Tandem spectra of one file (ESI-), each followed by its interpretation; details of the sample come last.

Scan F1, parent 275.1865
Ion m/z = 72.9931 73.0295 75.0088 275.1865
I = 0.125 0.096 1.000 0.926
ion = [C2HO3-] [C3H5O2-] [C2H3O3-] [C14H27O5- (precursor)]
Identity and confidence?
Ion C14H27O5-, likely [M-H]- of C14H28O5; structure open. (p = 0.99). Energy setting: 27.5.
Possible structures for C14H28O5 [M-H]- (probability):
- CCCCCCCCCC(O)CC(O)C(O)C(=O)O (in silico): 0.15
- other: 0.85

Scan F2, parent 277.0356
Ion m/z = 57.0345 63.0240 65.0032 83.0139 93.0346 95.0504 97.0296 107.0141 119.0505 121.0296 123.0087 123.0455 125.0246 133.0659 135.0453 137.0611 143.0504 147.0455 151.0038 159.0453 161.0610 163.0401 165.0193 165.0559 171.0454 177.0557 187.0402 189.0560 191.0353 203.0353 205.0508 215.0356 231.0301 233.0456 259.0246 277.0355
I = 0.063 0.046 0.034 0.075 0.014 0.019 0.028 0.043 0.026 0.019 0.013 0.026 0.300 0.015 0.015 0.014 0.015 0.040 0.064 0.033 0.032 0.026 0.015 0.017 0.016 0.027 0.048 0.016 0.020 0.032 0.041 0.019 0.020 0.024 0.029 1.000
ion = - [C5H3-] [C4HO-] [C4H3O2- (loss of C9H6O5)] [C6H5O- (loss of C7H4O6)] - [C5H5O2- (loss of C8H4O5)] - - [C7H5O2- (loss of C6H4O5)] - - [C6H5O3- (loss of C7H4O4)] - - - [C10H7O- (loss of C3H2O6)] [C9H7O2- (loss of C4H2O5)] - [C10H7O2- (loss of C3H2O5)] [C10H9O2- (loss of C3O5)] [C9H7O3- (loss of C4H2O4)] [C8H5O4- (loss of C5H4O3)] - [C11H7O2- (loss of C2H2O5)] [C10H9O3- (loss of C3O4)] [C11H7O3- (loss of C2H2O4)] [C11H9O3- (loss of C2O4)] [C10H7O4- (loss of C3H2O3)] [C11H7O4- (loss of C2H2O3)] [C11H9O4- (loss of C2O3)] [C12H7O4- (loss of CH2O3)] [C12H7O5- (loss of CH2O2)] [C12H9O5- (loss of CO2)] [C13H7O6- (loss of H2O)] [C13H9O7- (precursor)]
Best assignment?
The ion is C13H9O7-. (p = 1.00). Energy setting: 27.5.

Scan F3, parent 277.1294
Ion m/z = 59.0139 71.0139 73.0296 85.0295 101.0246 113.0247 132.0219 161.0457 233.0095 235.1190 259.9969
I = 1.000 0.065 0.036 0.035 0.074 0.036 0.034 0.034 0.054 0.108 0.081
ion = [C2H3O2-] [C3H3O2-] - - [C4H5O3- (loss of C8H16O4)] - - - - [C10H19O6- (loss of C2H2O)] -
Best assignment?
Ion C12H21O7-, likely [M-H]- of C12H22O7; structure open. (p = 0.94). Energy setting: 27.5.

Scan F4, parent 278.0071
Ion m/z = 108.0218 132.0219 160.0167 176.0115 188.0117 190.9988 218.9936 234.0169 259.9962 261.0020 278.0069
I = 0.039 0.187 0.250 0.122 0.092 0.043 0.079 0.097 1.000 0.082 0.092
ion = - - [C5H7NO3P- (loss of C3H2O5)] [C5H7NO4P- (loss of C3H2O4)] [C6H7NO4P- (loss of C2H2O4)] - - [C7H9NO6P- (loss of CO2)] [C8H7NO7P- (loss of H2O)] - [C8H9NO8P- (precursor)]
Which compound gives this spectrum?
Ion C8H9NO8P-; neutral C8H10NO8P, RDBE 5; structure open. Energy setting: 27.5.

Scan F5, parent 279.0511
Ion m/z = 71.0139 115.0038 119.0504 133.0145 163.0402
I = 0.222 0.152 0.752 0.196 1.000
ion = [C3H3O2-] [C4H3O4- (loss of C9H8O3)] [C8H7O- (loss of C5H4O6)] [C4H5O5- (loss of C9H6O2)] [C9H7O3- (loss of C4H4O4)]
Which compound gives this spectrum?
Ion C13H11O7-, likely [M-H]- of C13H12O7; structure open. Likely class: Cinnamic acids and derivatives. (p = 1.00). Energy setting: 27.5.
Possible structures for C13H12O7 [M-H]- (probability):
- 2-(p-coumaroyl)malic acid, O=C(O)CC(OC(=O)C=Cc1ccc(O)cc1)C(=O)O: 0.45
- other: 0.55

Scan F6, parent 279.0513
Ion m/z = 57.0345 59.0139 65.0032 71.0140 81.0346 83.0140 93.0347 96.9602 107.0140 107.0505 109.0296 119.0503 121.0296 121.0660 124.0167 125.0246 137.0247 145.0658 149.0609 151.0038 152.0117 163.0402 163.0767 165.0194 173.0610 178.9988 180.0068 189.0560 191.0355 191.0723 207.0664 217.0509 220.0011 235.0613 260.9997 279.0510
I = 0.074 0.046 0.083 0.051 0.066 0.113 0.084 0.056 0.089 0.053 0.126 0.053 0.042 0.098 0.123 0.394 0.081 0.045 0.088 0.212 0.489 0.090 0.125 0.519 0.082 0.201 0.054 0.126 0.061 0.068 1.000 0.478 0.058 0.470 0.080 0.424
ion = [C3H5O-] [C2H3O2-] [C4HO-] [C3H3O2-] [C5H5O- (loss of C8H6O6)] [C4H3O2- (loss of C9H8O5)] [C6H5O- (loss of C7H6O6)] - - [C7H7O- (loss of C6H4O6)] [C6H5O2- (loss of C7H6O5)] [C8H7O- (loss of C5H4O6)] [C7H5O2- (loss of C6H6O5)] - [C6H4O3-•] [C6H5O3- (loss of C7H6O4)] [C7H5O3- (loss of C6H6O4)] [C10H9O- (loss of C3H2O6)] [C9H9O2- (loss of C4H2O5)] - [C7H4O4-•] [C9H7O3- (loss of C4H4O4)] [C10H11O2- (loss of C3O5)] [C8H5O4- (loss of C5H6O3)] [C11H9O2- (loss of C2H2O5)] - - [C11H9O3- (loss of C2H2O4)] [C10H7O4- (loss of C3H4O3)] [C11H11O3- (loss of C2O4)] [C11H11O4- (loss of C2O3)] [C12H9O4- (loss of CH2O3)] - [C12H11O5- (loss of CO2)] - [C13H11O7- (precursor)]
Which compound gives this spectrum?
Ion C13H11O7-, likely [M-H]- of C13H12O7; structure open. (p = 0.96). Energy setting: 27.5.

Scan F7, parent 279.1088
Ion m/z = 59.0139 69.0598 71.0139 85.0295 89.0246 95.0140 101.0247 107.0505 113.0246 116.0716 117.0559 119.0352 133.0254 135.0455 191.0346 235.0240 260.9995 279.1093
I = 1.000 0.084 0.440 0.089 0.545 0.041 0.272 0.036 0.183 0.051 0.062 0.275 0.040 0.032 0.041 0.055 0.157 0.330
ion = [C2H3O2-] - [C3H3O2-] [C4H5O2- (loss of C7H14O6)] [C3H5O3- (loss of C8H14O5)] [C5H3O2- (loss of C6H16O6)] [C4H5O3- (loss of C7H14O5)] - [C5H5O3- (loss of C6H14O5)] - [C5H9O3- (loss of C6H10O5)] [C4H7O4- (loss of C7H12O4)] - - [C10H7O4- (loss of CH12O4)] - - [C11H19O8- (precursor)]
Annotation?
Ion C11H19O8-, likely [M-H]- of C11H20O8; structure open. (p = 0.97). Energy setting: 27.5.

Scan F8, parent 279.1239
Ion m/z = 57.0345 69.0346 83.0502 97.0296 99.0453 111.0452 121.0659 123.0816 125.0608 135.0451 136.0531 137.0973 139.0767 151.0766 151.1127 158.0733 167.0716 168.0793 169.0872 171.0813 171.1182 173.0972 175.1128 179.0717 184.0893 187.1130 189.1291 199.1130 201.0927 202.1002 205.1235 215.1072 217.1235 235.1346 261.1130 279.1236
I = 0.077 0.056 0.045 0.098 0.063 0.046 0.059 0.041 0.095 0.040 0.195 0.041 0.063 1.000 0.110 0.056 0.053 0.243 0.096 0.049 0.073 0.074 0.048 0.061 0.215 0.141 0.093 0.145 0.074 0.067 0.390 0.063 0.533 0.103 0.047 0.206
ion = [C3H5O-] [C4H5O-] [C5H7O- (loss of C10H12O4)] [C5H5O2- (loss of C10H14O3)] [C5H7O2- (loss of C10H12O3)] [C6H7O2- (loss of C9H12O3)] [C8H9O- (loss of C7H10O4)] [C8H11O- (loss of C7H8O4)] [C7H9O2- (loss of C8H10O3)] [C8H7O2- (loss of C7H12O3)] [C8H8O2-•] [C9H13O- (loss of C6H6O4)] [C8H11O2- (loss of C7H8O3)] [C9H11O2- (loss of C6H8O3)] [C10H15O- (loss of C5H4O4)] - [C9H11O3- (loss of C6H8O2)] [C9H12O3-•] [C9H13O3- (loss of C6H6O2)] [C12H11O- (loss of C3H8O4)] [C13H15- (loss of C2H4O5)] [C12H13O- (loss of C3H6O4)] [C12H15O- (loss of C3H4O4)] [C10H11O3- (loss of C5H8O2)] [C13H12O-•] [C13H15O- (loss of C2H4O4)] [C13H17O- (loss of C2H2O4)] [C14H15O- (loss of CH4O4)] [C13H13O2- (loss of C2H6O3)] - [C13H17O2- (loss of C2H2O3)] [C14H15O2- (loss of CH2O2 + H2O)] [C14H17O2- (loss of CH2O3)] [C14H19O3- (loss of CO2)] [C15H17O4- (loss of H2O)] [C15H19O5- (precursor)]
Identity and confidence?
Ion C15H19O5-, likely [M-H]- of C15H20O5; structure open. Likely class: Prenol lipids. (p = 1.00). Energy setting: 27.5.
Possible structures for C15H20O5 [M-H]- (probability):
- Phaseic acid, CC(C=CC1(O)C2(C)COC1(C)CC(=O)C2)=CC(=O)O: 0.22
- CC(C=CC1(O)C(C)(C)CC(=O)CC12CO2)=CC(=O)O: 0.04
- CC(C=CC12OCC1(O)CC(=O)CC2(C)C)=CC(=O)O: 0.04
- other: 0.70

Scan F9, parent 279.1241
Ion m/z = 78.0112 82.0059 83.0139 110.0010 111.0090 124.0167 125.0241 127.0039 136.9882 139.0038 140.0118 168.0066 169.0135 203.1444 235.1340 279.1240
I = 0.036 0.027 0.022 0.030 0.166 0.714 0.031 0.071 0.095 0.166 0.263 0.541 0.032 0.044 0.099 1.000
ion = - - - - [C5H3O3- (loss of C10H16O2)] [C6H4O3-•] [C6H5O3- (loss of C9H14O2)] [C5H3O4- (loss of C10H16O)] - - [C6H4O4-•] [C7H4O5-•] [C7H5O5- (loss of C8H14)] - [C14H19O3- (loss of CO2)] [C15H19O5- (precursor)]
What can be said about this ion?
Ion C15H19O5-, likely [M-H]- of C15H20O5; structure open. Likely class: Benzene and substituted derivatives. (p = 0.99). Energy setting: 27.5.
Possible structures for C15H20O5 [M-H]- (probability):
- oct-2-enyl 3,4,5-trihydroxybenzoate, CCCCCC=CCOC(=O)c1cc(O)c(O)c(O)c1: 0.44
- oct-3-en-2-yl 3,4,5-trihydroxybenzoate, CCCCC=CC(C)OC(=O)c1cc(O)c(O)c(O)c1: 0.05
- other: 0.51

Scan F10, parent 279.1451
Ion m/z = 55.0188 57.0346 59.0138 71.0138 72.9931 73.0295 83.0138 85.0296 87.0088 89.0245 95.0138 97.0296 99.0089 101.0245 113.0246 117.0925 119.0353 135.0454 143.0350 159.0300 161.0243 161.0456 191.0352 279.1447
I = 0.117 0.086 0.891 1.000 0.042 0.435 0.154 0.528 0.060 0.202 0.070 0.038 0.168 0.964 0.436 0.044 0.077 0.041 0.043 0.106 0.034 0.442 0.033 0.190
ion = [C3H3O-] [C3H5O-] [C2H3O2-] [C3H3O2-] [C2HO3-] [C3H5O2-] [C4H3O2- (loss of C8H20O5)] [C4H5O2- (loss of C8H18O5)] [C3H3O3- (loss of C9H20O4)] [C3H5O3- (loss of C9H18O4)] [C5H3O2- (loss of C7H20O5)] - [C4H3O3- (loss of C8H20O4)] [C4H5O3- (loss of C8H18O4)] [C5H5O3- (loss of C7H18O4)] [C6H13O2- (loss of C6H10O5)] [C4H7O4- (loss of C8H16O3)] [C8H7O2- (loss of C4H16O5)] [C6H7O4- (loss of C6H16O3)] - - [C6H9O5- (loss of C6H14O2)] - [C12H23O7- (precursor)]
Annotation?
Ion C12H23O7-, likely [M-H]- of C12H24O7; structure open. (p = 0.99). Energy setting: 27.5.

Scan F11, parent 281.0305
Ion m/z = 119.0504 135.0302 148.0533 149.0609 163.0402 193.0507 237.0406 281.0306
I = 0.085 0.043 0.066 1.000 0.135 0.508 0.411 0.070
ion = [C8H7O- (loss of C4H2O7)] - - [C9H9O2- (loss of C3O6)] [C9H7O3- (loss of C3H2O5)] [C10H9O4- (loss of C2O4)] [C11H9O6- (loss of CO2)] [C12H9O8- (precursor)]
Annotation?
Ion C12H9O8-, likely [M-H]- of C12H10O8; structure open. (p = 0.99). Energy setting: 27.5.

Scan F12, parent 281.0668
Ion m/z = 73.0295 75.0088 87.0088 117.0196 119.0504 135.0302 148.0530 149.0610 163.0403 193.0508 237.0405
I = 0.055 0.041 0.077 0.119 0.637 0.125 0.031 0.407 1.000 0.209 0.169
ion = [C3H5O2-] [C2H3O3-] [C3H3O3- (loss of C10H10O4)] [C4H5O4- (loss of C9H8O3)] [C8H7O- (loss of C5H6O6)] [C4H7O5- (loss of C9H6O2)] - [C9H9O2- (loss of C4H4O5)] [C9H7O3- (loss of C4H6O4)] [C10H9O4- (loss of C3H4O3)] [C11H9O6- (loss of C2H4O)]
Best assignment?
Ion C13H13O7-, likely [M-H]- of C13H14O7; structure open. Likely class: Cinnamic acids and derivatives. (p = 0.95). Energy setting: 27.5.
Possible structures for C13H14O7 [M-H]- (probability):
- O=C(C=Cc1ccc(O)cc1)OC(C(=O)O)C(O)CO (in silico): 0.06
- O=C(C=Cc1ccc(O)cc1)OC(CO)C(O)C(=O)O (in silico): 0.05
- O=C(C=Cc1ccc(O)cc1)OCC(O)C(O)C(=O)O (in silico): 0.04
- other: 0.85

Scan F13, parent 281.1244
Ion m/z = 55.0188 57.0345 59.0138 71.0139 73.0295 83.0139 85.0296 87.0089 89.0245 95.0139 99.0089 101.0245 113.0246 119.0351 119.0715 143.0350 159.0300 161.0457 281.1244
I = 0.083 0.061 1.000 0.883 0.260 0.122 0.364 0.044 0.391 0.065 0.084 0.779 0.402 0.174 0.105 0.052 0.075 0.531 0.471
ion = [C3H3O-] [C3H5O-] [C2H3O2-] [C3H3O2-] [C3H5O2-] [C4H3O2- (loss of C7H18O6)] [C4H5O2- (loss of C7H16O6)] [C3H3O3- (loss of C8H18O5)] [C3H5O3- (loss of C8H16O5)] [C5H3O2- (loss of C6H18O6)] [C4H3O3- (loss of C7H18O5)] [C4H5O3- (loss of C7H16O5)] [C5H5O3- (loss of C6H16O5)] [C4H7O4- (loss of C7H14O4)] [C5H11O3- (loss of C6H10O5)] [C6H7O4- (loss of C5H14O4)] - [C6H9O5- (loss of C5H12O3)] [C11H21O8- (precursor)]
Annotation?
The ion is C11H21O8-. (p = 1.00). Energy setting: 27.5.

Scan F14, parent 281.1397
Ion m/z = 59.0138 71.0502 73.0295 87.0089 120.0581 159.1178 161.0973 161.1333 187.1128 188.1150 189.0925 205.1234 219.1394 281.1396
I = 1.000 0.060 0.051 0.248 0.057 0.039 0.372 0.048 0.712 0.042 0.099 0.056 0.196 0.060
ion = [C2H3O2-] [C4H7O-] [C3H5O2-] [C3H3O3- (loss of C12H18O2)] - - [C11H13O- (loss of C4H8O4)] [C12H17- (loss of C3H4O5)] [C13H15O- (loss of C2H6O4)] - [C12H13O2- (loss of C3H8O3)] [C13H17O2- (loss of C2H4O3)] [C14H19O2- (loss of CH2O3)] [C15H21O5- (precursor)]
Best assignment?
Ion C15H21O5-, likely [M-H]- of C15H22O5; structure open. (p = 0.98). Energy setting: 27.5.

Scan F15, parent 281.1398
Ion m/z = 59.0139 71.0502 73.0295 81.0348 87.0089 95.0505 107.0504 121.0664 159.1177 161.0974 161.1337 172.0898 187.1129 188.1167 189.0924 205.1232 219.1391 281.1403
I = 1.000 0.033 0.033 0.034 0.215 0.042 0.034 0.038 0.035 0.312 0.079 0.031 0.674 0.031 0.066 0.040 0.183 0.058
ion = [C2H3O2-] - - - [C3H3O3- (loss of C12H18O2)] [C6H7O- (loss of C9H14O4)] - - - [C11H13O- (loss of C4H8O4)] [C12H17- (loss of C3H4O5)] - [C13H15O- (loss of C2H6O4)] - [C12H13O2- (loss of C3H8O3)] [C13H17O2- (loss of C2H4O3)] [C14H19O2- (loss of CH2O3)] [C15H21O5- (precursor)]
What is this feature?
Ion C15H21O5-, likely [M-H]- of C15H22O5; structure open. (p = 0.98). Energy setting: 27.5.

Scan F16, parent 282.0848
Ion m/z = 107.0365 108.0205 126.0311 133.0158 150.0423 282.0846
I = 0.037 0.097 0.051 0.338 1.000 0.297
ion = [C4H3N4- (loss of C6H9NO5)] [C4H2N3O- (loss of C6H10N2O4)] [C4H4N3O2- (loss of C6H8N2O3)] - [C5H4N5O- (*n1cnc2c(=O)nc(N)[nH]c21)] [C10H12N5O5- (precursor)]
Which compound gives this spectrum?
C10H13N5O5, seen as [M-H]-. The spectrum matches Guanosine, Nc1nc(=O)c2ncn(C3OC(CO)C(O)C3O)c2[nH]1 (MSI level 2). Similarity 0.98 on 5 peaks. Energy setting: 27.5.

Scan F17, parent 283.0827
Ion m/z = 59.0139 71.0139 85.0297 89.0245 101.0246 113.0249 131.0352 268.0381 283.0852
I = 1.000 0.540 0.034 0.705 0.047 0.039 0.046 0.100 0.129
ion = [C2H3O2-] [C3H3O2-] - [C3H5O3- (loss of C10H10O4)] [C4H5O3- (loss of C9H10O4)] - [C5H7O4- (loss of C8H8O3)] - [C13H15O7- (precursor)]
Annotation?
Ion C13H15O7-, likely [M-H]- of C13H16O7; structure open. (p = 0.96). Energy setting: 27.5.
Possible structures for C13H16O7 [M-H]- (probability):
- O=C(O)C(OC1OCC(O)C(O)C1O)c1ccccc1 (in silico): 0.11
- other: 0.89

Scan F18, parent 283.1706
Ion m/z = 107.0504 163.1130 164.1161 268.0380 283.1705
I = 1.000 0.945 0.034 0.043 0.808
ion = [C7H7O- (loss of C12H16O)] [C11H15O- (loss of C8H8O)] - - [C19H23O2- (precursor)]
What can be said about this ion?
The ion is C19H23O2-. Likely class: Benzene and substituted derivatives. (p = 1.00). Energy setting: 27.5.

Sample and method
Source given for the study: Stachyurus yunnanensis
MS platform: Q Exactive
Study: Reference metabolome of Stachyurus yunnanensis, several tissues, redundant spectra removed
